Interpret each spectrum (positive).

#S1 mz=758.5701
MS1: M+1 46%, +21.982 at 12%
mz=60.081 int=11 (C3H10N+), mz=71.073 int=4, mz=86.096 int=61 (C5H12N+), mz=98.984 int=5 (H4O4P+), mz=125.000 int=38 (C2H6O4P+), mz=184.073 int=100 (C5H15NO4P+), mz=758.564 int=4 (precursor).
Best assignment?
phosphatidylcholine; PC 34:2; C42H80NO8P; [M+H]+. Only the total of carbons and double bonds is known. Elutes at 763 s. Energy setting: 40.

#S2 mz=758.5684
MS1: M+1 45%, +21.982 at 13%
mz=60.081 int=11 (C3H10N+), mz=71.073 int=5, mz=86.097 int=60 (C5H12N+), mz=98.984 int=4 (H4O4P+), mz=104.107 int=3, mz=125.000 int=38 (C2H6O4P+), mz=184.073 int=100 (C5H15NO4P+), mz=185.077 int=2, mz=758.563 int=3 (precursor).
Identity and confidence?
Level 3: PC 34:2 | C42H80NO8P | [M+H]+. Sum composition; the individual chains are not resolved. Elutes at 774 s. Energy setting: 40.

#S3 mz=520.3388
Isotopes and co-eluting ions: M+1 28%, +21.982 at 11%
mz=60.081 int=11 (C3H10N+), mz=71.073 int=4, mz=86.097 int=55 (C5H12N+), mz=98.984 int=4 (H4O4P+), mz=104.107 int=4 (C5H14NO+), mz=125.000 int=35 (C2H6O4P+), mz=184.073 int=100 (C5H15NO4P+), mz=185.077 int=2, mz=520.339 int=2 (precursor).
Best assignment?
Fragments are those of a lysophosphatidylcholine. Mass fits LPC 18:2, C26H50NO7P, as [M+H]+. The chain is known only by its carbons and double bonds. Elutes at 779 s. Energy setting: 40.

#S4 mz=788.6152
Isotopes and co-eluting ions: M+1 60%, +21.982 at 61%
mz=59.049 int=3, mz=60.081 int=12 (C3H10N+), mz=71.073 int=6, mz=86.096 int=64 (C5H12N+), mz=87.100 int=2, mz=98.984 int=4, mz=104.107 int=3, mz=125.000 int=48 (C2H6O4P+), mz=184.073 int=100 (C5H15NO4P+), mz=185.076 int=4, mz=788.614 int=2 (precursor).
What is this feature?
Fragments are those of a phosphatidylcholine. Mass fits PC 36:1, C44H86NO8P, as [M+H]+. Elutes at 785 s. Energy setting: 40.

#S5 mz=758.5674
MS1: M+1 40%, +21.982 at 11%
mz=60.081 int=11 (C3H10N+), mz=71.073 int=6, mz=86.096 int=58 (C5H12N+), mz=98.984 int=5 (H4O4P+), mz=104.107 int=4, mz=125.000 int=40 (C2H6O4P+), mz=184.073 int=100 (C5H15NO4P+), mz=185.077 int=3, mz=758.562 int=3 (precursor).
Annotation?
Fragments are those of a phosphatidylcholine. Mass fits PC 34:2, C42H80NO8P, as [M+H]+. Sum composition; the individual chains are not resolved. Elutes at 785 s. Energy setting: 40.

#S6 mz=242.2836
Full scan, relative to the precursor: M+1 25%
mz=57.070 int=68 (C4H9+), mz=71.086 int=18 (C5H11+), mz=93.037 int=15, mz=242.284 int=100 (precursor).
Annotation?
Composition C16H36N+; not identified further. Class: Organonitrogen compounds. Elutes at 791 s. Energy setting: 40.

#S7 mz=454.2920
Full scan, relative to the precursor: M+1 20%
mz=55.055 int=14 (C4H7+), mz=57.034 int=14 (C3H5O+), mz=57.070 int=67 (C4H9+), mz=58.900 int=3, mz=59.050 int=7 (C3H7O+), mz=67.023 int=3, mz=67.054 int=5 (C5H7+), mz=69.070 int=6 (C5H9+), mz=71.086 int=28 (C5H11+), mz=81.070 int=18 (C6H9+), mz=83.086 int=5 (C6H11+), mz=85.101 int=15 (C6H13+), mz=89.060 int=5 (C4H9O2+), mz=95.086 int=13 (C7H11+), mz=97.101 int=3, mz=106.005 int=3, mz=109.101 int=4, mz=281.904 int=3, mz=313.242 int=6, mz=313.273 int=100 (C19H37O3+), mz=314.277 int=15, mz=429.130 int=4.
What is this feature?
LPE 16:0, C21H44NO7P, [M+H]+; lysophosphatidylethanolamine by its class-specific fragments. Branching and the place of the chain on the backbone are not determined. Elutes at 795 s. Energy setting: 40.

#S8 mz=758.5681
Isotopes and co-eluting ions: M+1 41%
mz=60.081 int=11 (C3H10N+), mz=71.073 int=6, mz=86.096 int=58 (C5H12N+), mz=98.984 int=4, mz=104.107 int=3, mz=125.000 int=36 (C2H6O4P+), mz=184.073 int=100 (C5H15NO4P+), mz=185.077 int=3, mz=758.569 int=4 (precursor).
What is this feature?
Fragments are those of a phosphatidylcholine. Mass fits PC 34:2, C42H80NO8P, as [M+H]+. Elutes at 796 s. Energy setting: 40.

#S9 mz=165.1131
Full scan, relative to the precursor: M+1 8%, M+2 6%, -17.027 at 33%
mz=59.061 int=3, mz=80.979 int=3, mz=83.060 int=20 (C4H7N2+ loss of C4H6N2), mz=84.044 int=3, mz=107.060 int=27 (C6H7N2+ loss of C2H6N2), mz=120.081 int=3, mz=124.087 int=100 (C6H10N3+ loss of C2H3N), mz=142.967 int=11, mz=148.087 int=17 (C8H10N3+ loss of NH3), mz=165.113 int=12 (precursor).
What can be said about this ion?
Composition C8H13N4+; not identified further. Elutes at 796 s. Energy setting: 40.

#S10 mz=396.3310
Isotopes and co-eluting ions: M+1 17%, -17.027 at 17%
mz=57.070 int=84 (C4H9+), mz=85.101 int=62 (C6H13+), mz=89.059 int=100 (C4H9O2+), mz=133.086 int=49 (C6H13O3+).
What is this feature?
Ion C20H46NO6+, likely [M+NH4]+ of C20H42O6; structure open. Class: Organooxygen compounds. Elutes at 797 s. Energy setting: 40.
Ranked candidates for C20H42O6 [M+NH4]+: 2-[2-[2-[2-(2-decoxyethoxy)ethoxy]ethoxy]ethoxy]ethanol, CCCCCCCCCCOCCOCCOCCOCCOCCO: 0.49; CCCCCCC(C)CCOCCOCCOCCOCCOCCO: 0.04; CCCCC(C)CCCCOCCOCCOCCOCCOCCO: 0.03; not listed: 0.44

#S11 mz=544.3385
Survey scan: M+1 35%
mz=58.065 int=3, mz=59.049 int=3, mz=60.081 int=25 (C3H10N+), mz=71.073 int=8, mz=86.096 int=81 (C5H12N+), mz=98.984 int=5 (H4O4P+), mz=104.107 int=81 (C5H14NO+), mz=125.000 int=36 (C2H6O4P+), mz=184.073 int=100 (C5H15NO4P+), mz=198.105 int=3, mz=290.274 int=3, mz=544.340 int=26 (precursor).
Identity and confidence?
Fragments are those of a lysophosphatidylcholine. Mass fits LPC 20:4, C28H50NO7P, as [M+H]+. Elutes at 798 s. Energy setting: 40.

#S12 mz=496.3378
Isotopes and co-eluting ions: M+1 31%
mz=60.081 int=11 (C3H10N+), mz=71.073 int=6, mz=86.097 int=57 (C5H12N+), mz=98.984 int=4 (H4O4P+), mz=104.107 int=10 (C5H14NO+), mz=125.000 int=35 (C2H6O4P+), mz=184.073 int=100 (C5H15NO4P+), mz=496.342 int=5 (precursor).
Identity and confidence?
Level 3: LPC 16:0 | C24H50NO7P | [M+H]+. Elutes at 799 s. Energy setting: 40.

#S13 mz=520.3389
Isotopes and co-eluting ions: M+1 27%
mz=60.081 int=23 (C3H10N+), mz=67.054 int=3, mz=71.073 int=7, mz=81.070 int=2, mz=86.096 int=76 (C5H12N+), mz=98.984 int=6 (H4O4P+), mz=104.107 int=82 (C5H14NO+), mz=125.000 int=39 (C2H6O4P+), mz=184.073 int=100 (C5H15NO4P+), mz=502.326 int=7, mz=520.338 int=27 (precursor).
What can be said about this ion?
[M+H]+ of LPC 18:2, C26H50NO7P (rule-based lipid annotation). Double-bond position and branching are not determined. Elutes at 800 s. Energy setting: 40.

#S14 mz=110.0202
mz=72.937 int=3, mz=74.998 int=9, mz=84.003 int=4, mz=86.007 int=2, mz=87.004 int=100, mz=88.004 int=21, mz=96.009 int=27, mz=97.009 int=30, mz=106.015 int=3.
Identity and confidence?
Unassigned. Elutes at 803 s. Energy setting: 40.

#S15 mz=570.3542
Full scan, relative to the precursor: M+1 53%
mz=59.049 int=8 (C3H7O+), mz=60.081 int=28 (C3H10N+), mz=74.088 int=5, mz=81.070 int=6 (C6H9+), mz=84.068 int=5, mz=86.096 int=84 (C5H12N+), mz=89.060 int=7, mz=98.984 int=6 (H4O4P+), mz=104.107 int=91 (C5H14NO+), mz=124.999 int=33 (C2H6O4P+), mz=184.073 int=100 (C5H15NO4P+), mz=311.286 int=5, mz=322.400 int=5, mz=552.342 int=7, mz=570.352 int=26 (precursor).
Which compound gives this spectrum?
LPC 22:5, C30H52NO7P, [M+H]+; lysophosphatidylcholine by its class-specific fragments. Elutes at 804 s. Energy setting: 40.

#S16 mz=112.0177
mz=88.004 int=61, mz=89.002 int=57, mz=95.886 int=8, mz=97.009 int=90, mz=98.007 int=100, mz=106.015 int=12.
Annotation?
No annotation. Elutes at 804 s. Energy setting: 40.

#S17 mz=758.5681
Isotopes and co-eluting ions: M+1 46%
mz=60.081 int=11 (C3H10N+), mz=71.073 int=6, mz=86.096 int=57 (C5H12N+), mz=98.984 int=5 (H4O4P+), mz=104.107 int=4, mz=125.000 int=39 (C2H6O4P+), mz=184.073 int=100 (C5H15NO4P+), mz=185.076 int=3, mz=758.566 int=3 (precursor).
Best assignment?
Lipid: PC 34:2 (C42H80NO8P, [M+H]+). Elutes at 807 s. Energy setting: 40.

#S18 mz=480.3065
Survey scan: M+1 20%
mz=56.972 int=24, mz=69.070 int=28 (C5H9+), mz=120.010 int=25, mz=128.845 int=27, mz=176.213 int=25, mz=221.983 int=27, mz=228.081 int=24, mz=339.288 int=100 (C21H39O3+).
Identity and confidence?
Level 3: LPE 18:1 | C23H46NO7P | [M+H]+. The chain is known only by its carbons and double bonds. Elutes at 810 s. Energy setting: 40.

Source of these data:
Sample origin: Canis lupus familiaris
Acquired on: Thermo Q Exactive Orbitrap
Run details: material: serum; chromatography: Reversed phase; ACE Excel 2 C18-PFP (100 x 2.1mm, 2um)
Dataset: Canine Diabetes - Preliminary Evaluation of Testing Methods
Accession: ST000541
